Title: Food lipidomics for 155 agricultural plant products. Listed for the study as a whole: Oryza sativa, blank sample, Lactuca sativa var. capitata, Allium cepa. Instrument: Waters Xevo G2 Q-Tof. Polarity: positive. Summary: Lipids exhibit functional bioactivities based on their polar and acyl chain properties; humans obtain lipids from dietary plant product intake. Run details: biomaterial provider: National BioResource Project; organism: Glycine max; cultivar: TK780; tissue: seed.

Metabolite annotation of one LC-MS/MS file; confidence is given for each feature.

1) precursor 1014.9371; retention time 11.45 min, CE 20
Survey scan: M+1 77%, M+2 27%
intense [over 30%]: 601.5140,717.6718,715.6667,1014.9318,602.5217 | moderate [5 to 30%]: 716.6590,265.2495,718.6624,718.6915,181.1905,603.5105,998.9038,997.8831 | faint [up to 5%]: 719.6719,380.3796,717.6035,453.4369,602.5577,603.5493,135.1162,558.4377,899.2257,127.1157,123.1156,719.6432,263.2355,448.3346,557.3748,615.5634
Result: Level 4: C65H124NO6+.
Peaks:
716.6590: C46H86NO4+
717.6718: C47H89O4+
1014.9318: precursor

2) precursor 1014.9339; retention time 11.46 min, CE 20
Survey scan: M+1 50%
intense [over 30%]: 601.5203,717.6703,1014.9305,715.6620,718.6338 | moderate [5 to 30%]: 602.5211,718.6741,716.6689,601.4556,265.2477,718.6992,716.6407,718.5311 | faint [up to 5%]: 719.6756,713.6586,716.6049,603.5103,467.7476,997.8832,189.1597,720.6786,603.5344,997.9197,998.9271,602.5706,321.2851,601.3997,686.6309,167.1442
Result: Composition C65H124NO6+; not identified further.
Peaks:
601.5203: C39H69O4+
715.6620: C47H87O4+
716.6689: C47H88O4+•
718.6338: C45H84NO5+
1014.9305: precursor

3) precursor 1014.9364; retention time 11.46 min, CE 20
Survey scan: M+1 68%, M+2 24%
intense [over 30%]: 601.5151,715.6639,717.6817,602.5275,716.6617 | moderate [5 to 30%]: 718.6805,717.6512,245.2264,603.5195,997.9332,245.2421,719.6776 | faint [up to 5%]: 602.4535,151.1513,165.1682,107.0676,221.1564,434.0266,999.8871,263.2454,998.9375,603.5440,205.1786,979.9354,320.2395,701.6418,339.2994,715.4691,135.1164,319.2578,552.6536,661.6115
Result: [M+NH4]+ of TG 62:3, C65H120O6 (rule-based lipid annotation).
Peaks:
245.2264: C18H29+
602.5275: C39H70O4+•
715.6639: C47H87O4+
